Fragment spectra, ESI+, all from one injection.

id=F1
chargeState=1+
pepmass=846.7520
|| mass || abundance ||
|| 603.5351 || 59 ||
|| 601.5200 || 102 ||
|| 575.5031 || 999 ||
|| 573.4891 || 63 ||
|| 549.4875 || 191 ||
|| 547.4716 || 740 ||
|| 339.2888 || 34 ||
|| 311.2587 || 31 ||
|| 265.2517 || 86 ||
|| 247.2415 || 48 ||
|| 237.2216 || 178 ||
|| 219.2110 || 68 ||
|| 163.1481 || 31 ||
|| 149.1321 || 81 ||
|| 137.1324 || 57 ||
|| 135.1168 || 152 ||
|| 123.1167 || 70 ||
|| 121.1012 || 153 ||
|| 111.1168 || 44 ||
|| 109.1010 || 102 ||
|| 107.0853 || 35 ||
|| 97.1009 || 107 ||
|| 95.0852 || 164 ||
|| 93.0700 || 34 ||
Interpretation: Peaks explained: 575.5031 C37H67O4+, 549.4875 C35H65O4+, 547.4716 C35H63O4+, 237.2216 C16H29O+. [M+NH4]+ of TG 50:3, C53H96O6 (rule-based lipid annotation). Only the total of carbons and double bonds is known. RT 27.0 min.

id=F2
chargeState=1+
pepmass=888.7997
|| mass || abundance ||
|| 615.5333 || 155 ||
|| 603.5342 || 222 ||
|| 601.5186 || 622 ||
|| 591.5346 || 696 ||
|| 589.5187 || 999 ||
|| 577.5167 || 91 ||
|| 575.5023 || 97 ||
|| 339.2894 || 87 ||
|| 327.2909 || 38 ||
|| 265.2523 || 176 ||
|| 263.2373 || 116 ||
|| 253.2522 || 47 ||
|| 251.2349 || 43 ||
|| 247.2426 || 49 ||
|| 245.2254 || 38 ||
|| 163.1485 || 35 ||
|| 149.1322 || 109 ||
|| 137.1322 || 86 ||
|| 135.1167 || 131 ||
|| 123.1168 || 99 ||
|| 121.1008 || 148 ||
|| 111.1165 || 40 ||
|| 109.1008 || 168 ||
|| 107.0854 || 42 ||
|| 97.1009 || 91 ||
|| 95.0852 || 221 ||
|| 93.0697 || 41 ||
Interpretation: Main product ions: 603.5342 C39H71O4+, 601.5186 C39H69O4+, 591.5346 C38H71O4+, 589.5187 C38H69O4+. [M+NH4]+ of TG 53:3, C56H102O6 (rule-based lipid annotation). RT 27.9 min.

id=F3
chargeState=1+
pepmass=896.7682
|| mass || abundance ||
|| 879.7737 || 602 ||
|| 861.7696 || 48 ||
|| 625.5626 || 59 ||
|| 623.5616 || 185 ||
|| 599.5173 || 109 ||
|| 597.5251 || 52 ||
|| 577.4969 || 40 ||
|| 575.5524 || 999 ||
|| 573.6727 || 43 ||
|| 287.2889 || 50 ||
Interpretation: Ion C57H102NO6+, likely [M+NH4]+ of C57H98O6; structure open. (p = 0.90). RT 27.0 min.

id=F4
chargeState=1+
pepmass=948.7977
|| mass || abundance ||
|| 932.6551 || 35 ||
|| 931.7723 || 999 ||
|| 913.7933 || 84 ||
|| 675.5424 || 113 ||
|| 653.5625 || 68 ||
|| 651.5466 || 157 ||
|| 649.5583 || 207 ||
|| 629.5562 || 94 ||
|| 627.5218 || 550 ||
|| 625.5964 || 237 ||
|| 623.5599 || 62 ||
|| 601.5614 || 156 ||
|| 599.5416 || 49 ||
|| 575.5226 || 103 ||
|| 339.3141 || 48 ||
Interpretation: Peaks explained: 931.7723 C61H103O6+, 623.5599 C39H75O5+, 575.5226 C34H71O6+. The ion is C61H106NO6+. (p = 0.97). RT 27.1 min.

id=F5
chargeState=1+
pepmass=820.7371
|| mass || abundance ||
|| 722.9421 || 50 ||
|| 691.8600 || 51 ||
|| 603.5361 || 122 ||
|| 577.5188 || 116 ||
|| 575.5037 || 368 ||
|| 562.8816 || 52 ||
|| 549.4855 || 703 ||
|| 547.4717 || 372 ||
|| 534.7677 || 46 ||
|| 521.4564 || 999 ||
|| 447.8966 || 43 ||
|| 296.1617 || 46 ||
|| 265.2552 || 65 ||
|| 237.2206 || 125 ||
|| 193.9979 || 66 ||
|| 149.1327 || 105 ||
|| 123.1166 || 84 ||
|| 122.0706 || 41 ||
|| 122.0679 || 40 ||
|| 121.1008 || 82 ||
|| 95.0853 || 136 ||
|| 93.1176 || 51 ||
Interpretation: Peaks explained: 575.5037 C37H67O4+, 549.4855 C35H65O4+, 547.4717 C35H63O4+, 521.4564 C33H61O4+. [M+NH4]+ of TG 48:2, C51H94O6 (rule-based lipid annotation). RT 27.0 min.

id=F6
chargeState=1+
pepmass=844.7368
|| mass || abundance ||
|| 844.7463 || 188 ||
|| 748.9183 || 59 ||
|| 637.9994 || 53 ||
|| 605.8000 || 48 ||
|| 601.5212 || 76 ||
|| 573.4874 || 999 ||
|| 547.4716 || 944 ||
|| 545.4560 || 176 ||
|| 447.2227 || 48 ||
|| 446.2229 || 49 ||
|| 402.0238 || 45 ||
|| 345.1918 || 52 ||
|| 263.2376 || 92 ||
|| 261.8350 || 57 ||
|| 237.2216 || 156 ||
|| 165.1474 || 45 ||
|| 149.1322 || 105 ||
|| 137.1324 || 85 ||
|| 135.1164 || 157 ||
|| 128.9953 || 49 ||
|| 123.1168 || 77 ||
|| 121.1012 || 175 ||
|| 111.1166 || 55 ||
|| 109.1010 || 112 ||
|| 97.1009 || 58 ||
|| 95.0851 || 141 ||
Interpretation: Peaks explained: 573.4874 C37H65O4+, 547.4716 C35H63O4+. triacylglycerol; TG 50:4; C53H94O6; [M+NH4]+. RT 26.5 min.

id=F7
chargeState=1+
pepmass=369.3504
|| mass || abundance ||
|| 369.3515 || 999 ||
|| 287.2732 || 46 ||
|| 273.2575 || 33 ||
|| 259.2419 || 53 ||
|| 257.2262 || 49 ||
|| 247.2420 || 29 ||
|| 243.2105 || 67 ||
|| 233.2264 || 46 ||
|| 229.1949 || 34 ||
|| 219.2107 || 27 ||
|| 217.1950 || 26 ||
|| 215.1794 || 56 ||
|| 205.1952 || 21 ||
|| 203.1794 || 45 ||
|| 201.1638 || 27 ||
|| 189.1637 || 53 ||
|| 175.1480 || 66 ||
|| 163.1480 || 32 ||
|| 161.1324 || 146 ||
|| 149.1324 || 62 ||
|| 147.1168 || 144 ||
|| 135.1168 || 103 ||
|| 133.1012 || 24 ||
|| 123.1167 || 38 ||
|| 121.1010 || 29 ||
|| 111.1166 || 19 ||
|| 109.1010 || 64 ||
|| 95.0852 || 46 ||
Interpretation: Peaks explained: 161.1324 C12H17+, 147.1168 C11H15+, 135.1168 C10H15+. The ion is C27H45+. (p = 1.00). RT 27.8 min.

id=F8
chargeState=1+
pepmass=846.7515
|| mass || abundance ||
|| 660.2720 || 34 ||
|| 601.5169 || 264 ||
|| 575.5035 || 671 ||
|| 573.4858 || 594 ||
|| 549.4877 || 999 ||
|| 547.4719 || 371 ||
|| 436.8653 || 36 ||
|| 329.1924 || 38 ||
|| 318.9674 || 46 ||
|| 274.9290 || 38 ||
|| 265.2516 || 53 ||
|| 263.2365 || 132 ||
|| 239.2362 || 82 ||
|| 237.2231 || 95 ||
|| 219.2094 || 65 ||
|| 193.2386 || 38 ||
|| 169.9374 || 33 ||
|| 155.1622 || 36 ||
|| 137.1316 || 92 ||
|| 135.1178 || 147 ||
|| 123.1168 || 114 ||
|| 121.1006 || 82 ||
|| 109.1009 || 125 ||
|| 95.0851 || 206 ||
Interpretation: Peaks explained: 601.5169 C39H69O4+, 575.5035 C37H67O4+, 573.4858 C37H65O4+, 549.4877 C35H65O4+, 547.4719 C35H63O4+, 95.0851 C7H11+. Lipid: TG 50:3 (C53H96O6, [M+NH4]+). RT 27.1 min.

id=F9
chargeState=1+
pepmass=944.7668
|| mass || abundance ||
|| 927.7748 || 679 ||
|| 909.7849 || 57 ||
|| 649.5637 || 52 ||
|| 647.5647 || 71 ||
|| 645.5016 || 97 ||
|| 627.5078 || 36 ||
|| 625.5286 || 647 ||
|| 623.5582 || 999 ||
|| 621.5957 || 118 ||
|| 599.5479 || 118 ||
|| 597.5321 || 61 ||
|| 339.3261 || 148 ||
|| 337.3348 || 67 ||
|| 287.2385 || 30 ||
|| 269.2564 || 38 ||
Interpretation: Assigned ions: 623.5582 C39H75O5+, 621.5957 C44H77O+, 339.3261 C22H43O2+. The ion is C61H102NO6+. (p = 0.92). RT 26.5 min.

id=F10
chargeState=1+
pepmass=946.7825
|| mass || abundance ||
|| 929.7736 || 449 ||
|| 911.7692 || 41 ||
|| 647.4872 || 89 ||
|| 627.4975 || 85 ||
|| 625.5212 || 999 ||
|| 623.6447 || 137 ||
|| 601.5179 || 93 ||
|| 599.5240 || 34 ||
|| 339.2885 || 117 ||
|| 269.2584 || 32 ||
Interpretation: Fragment formulas: 627.4975 C40H67O5+, 601.5179 C39H69O4+, 339.2885 C21H39O3+. The ion is C61H104NO6+. (p = 1.00). RT 26.8 min.

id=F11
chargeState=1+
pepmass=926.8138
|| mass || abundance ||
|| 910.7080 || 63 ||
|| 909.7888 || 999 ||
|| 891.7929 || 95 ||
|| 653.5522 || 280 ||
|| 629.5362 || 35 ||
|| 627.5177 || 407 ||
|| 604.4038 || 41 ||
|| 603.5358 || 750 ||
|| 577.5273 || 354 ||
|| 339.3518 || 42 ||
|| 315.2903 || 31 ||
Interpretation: Ion formula probably C59H108NO6+. RT 27.8 min.

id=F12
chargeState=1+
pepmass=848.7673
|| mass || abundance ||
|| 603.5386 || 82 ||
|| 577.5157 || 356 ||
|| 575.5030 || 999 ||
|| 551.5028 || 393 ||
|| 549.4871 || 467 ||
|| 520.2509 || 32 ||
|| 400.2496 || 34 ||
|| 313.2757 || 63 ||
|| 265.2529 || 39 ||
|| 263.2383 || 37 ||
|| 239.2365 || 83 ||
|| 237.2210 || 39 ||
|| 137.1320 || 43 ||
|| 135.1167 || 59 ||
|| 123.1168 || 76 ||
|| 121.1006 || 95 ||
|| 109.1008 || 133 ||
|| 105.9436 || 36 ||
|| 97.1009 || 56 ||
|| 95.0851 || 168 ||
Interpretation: Assigned ions: 575.5030 C37H67O4+, 549.4871 C35H65O4+. Lipid: TG 50:2 (C53H98O6, [M+NH4]+). RT 27.6 min.

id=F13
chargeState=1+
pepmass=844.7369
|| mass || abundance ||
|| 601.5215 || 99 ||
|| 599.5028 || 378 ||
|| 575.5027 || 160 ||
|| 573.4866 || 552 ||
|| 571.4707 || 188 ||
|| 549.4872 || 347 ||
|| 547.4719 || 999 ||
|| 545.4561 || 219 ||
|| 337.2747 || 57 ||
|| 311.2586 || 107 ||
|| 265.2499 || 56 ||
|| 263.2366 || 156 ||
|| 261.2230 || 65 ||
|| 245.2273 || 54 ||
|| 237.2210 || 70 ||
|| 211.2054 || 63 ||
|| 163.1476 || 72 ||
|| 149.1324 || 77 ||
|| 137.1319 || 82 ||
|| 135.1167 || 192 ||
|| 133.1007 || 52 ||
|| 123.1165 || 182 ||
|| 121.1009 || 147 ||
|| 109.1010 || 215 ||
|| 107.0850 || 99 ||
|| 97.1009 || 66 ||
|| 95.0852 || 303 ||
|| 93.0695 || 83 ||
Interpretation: [M+NH4]+ of TG 50:4, C53H94O6 (rule-based lipid annotation). RT 26.7 min.

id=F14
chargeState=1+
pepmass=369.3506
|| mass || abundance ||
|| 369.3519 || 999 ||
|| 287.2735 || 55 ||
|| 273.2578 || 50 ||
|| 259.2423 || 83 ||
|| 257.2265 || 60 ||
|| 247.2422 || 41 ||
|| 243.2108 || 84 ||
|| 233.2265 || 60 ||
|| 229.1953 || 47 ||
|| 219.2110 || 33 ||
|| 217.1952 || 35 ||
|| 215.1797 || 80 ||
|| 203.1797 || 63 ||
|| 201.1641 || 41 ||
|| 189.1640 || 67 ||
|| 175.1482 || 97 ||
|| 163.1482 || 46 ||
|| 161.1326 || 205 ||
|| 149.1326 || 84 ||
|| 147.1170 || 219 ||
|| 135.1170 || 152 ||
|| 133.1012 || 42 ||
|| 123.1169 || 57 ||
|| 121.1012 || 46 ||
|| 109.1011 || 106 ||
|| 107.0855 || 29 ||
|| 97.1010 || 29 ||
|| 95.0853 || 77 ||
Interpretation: Fragment formulas: 243.2108 C18H27+, 175.1482 C13H19+, 161.1326 C12H17+, 147.1170 C11H15+, 135.1170 C10H15+, 109.1011 C8H13+. The ion is C27H45+. (p = 1.00). RT 27.7 min.

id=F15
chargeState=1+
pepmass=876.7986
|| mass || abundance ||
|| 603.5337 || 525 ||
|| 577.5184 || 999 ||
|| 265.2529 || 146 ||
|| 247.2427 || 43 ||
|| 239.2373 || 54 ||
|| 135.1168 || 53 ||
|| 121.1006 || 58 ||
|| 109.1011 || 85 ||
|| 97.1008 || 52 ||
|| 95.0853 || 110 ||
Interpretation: Fragment formulas: 603.5337 C39H71O4+, 577.5184 C37H69O4+. Level 3: TG 52:2 | C55H102O6 | [M+NH4]+. RT 27.9 min.

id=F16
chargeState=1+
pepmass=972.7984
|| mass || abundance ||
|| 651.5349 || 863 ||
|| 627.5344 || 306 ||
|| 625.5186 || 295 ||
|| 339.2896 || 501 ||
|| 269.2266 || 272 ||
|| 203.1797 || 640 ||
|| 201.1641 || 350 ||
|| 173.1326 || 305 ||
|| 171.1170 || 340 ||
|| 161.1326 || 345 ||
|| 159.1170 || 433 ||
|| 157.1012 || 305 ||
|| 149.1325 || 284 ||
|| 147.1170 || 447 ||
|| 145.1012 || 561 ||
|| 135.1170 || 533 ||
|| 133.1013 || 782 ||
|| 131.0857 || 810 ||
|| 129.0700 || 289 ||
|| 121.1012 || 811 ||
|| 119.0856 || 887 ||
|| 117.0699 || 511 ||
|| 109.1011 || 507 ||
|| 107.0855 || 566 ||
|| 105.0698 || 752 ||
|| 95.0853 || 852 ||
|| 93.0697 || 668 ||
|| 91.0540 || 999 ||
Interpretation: Lipid: TG 60:10 (C63H102O6, [M+NH4]+). RT 26.9 min.

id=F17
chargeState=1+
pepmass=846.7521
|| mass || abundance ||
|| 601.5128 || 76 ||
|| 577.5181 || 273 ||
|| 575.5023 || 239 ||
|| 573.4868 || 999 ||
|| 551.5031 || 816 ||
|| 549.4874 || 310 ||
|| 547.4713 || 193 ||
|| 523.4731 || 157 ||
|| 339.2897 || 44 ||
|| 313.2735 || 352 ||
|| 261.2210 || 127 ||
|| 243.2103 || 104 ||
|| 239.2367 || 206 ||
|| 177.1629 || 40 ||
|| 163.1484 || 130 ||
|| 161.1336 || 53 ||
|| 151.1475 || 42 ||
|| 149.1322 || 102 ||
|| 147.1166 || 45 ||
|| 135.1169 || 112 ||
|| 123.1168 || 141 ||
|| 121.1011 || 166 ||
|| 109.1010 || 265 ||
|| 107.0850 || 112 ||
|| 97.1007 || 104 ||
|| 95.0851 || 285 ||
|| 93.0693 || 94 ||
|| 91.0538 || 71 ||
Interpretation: Assigned ions: 577.5181 C37H69O4+, 573.4868 C37H65O4+, 551.5031 C35H67O4+, 549.4874 C35H65O4+, 313.2735 C19H37O3+, 95.0851 C7H11+. [M+NH4]+ of TG 50:3, C53H96O6 (rule-based lipid annotation). RT 27.3 min.

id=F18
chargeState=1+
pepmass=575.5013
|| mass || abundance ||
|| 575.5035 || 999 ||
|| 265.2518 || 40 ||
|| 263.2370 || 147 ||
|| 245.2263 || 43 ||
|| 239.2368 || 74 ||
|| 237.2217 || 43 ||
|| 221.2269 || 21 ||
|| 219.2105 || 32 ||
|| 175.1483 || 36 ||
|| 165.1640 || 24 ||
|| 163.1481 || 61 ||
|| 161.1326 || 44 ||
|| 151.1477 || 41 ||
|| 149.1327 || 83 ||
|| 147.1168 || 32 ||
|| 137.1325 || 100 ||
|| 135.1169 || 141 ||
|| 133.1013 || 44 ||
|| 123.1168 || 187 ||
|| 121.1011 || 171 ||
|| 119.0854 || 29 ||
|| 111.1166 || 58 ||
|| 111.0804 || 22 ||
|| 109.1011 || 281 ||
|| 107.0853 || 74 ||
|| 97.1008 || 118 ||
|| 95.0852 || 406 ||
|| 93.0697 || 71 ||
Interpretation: Fragment formulas: 123.1168 C9H15+, 109.1011 C8H13+, 95.0852 C7H11+. The ion is C37H67O4+. Likely class: Glycerolipids. (p = 0.99). RT 27.6 min.

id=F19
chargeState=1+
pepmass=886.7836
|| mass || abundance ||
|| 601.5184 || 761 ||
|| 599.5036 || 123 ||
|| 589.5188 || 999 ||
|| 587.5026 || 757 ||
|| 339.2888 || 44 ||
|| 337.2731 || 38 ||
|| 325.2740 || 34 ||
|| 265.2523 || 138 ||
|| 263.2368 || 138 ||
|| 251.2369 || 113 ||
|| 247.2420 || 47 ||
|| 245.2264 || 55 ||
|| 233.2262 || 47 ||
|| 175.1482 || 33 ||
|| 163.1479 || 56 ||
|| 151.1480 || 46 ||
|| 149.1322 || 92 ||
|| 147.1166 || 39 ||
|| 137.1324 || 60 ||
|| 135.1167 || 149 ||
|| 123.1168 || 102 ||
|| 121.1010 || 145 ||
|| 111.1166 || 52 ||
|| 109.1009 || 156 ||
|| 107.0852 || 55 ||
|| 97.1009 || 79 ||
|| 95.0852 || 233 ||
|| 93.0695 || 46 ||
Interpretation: Fragments: 601.5184 C39H69O4+, 589.5188 C38H69O4+, 587.5026 C38H67O4+, 135.1167 C10H15+, 109.1009 C8H13+, 95.0852 C7H11+. [M+NH4]+ of TG 53:4, C56H100O6 (rule-based lipid annotation). Sum composition; the individual chains are not resolved. RT 27.3 min.

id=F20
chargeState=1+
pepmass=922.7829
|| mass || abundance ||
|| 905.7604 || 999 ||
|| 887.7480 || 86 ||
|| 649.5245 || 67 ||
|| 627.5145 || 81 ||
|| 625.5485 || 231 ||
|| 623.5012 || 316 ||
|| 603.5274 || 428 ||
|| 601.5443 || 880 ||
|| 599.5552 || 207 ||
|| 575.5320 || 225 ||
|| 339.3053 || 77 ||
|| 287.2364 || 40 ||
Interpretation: Assigned ions: 905.7604 C59H101O6+, 887.7480 C59H99O5+, 623.5012 C41H67O4+, 599.5552 C44H71+. The ion is C59H104NO6+. (p = 0.92). RT 27.1 min.

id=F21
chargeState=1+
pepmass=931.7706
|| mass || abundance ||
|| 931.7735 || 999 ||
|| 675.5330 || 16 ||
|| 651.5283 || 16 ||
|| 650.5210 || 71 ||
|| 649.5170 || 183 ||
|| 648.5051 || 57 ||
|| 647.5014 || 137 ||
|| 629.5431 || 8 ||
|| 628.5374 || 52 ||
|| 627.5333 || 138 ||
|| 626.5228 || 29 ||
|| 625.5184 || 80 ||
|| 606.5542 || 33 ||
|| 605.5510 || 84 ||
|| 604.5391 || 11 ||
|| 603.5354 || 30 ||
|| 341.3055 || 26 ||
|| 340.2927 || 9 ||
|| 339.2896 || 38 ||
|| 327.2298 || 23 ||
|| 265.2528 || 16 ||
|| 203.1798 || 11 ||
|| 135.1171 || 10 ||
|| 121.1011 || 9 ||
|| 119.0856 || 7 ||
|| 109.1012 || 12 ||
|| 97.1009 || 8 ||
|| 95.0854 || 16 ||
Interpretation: Assigned ions: 647.5014 C41H68NaO4+, 605.5510 C39H73O4+, 603.5354 C39H71O4+, 341.3055 C21H41O3+, 339.2896 C21H39O3+, 327.2298 C20H32NaO2+. Ion C59H104NaO6+, likely [M+Na]+ of C59H104O6; structure open. Likely class: Glycerolipids. (p = 0.97). RT 27.9 min.

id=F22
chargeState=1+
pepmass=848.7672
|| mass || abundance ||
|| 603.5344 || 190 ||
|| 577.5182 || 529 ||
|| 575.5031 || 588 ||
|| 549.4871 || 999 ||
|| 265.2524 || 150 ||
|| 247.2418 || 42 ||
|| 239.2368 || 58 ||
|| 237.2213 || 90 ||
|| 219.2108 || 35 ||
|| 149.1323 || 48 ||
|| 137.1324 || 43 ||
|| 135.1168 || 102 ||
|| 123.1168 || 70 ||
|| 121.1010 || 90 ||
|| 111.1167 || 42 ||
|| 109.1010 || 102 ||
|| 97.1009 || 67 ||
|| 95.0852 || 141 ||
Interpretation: Assigned ions: 603.5344 C39H71O4+, 577.5182 C37H69O4+, 575.5031 C37H67O4+, 549.4871 C35H65O4+, 265.2524 C18H33O+, 95.0852 C7H11+. Level 3: TG 50:2 | C53H98O6 | [M+NH4]+. RT 27.4 min.

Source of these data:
Species: Homo sapiens
Sample metadata: extract: modified Folch chloroform/methanol; method: LC-MS positive mode, Orbitrap Velos, CSH column; material: plasma
Project: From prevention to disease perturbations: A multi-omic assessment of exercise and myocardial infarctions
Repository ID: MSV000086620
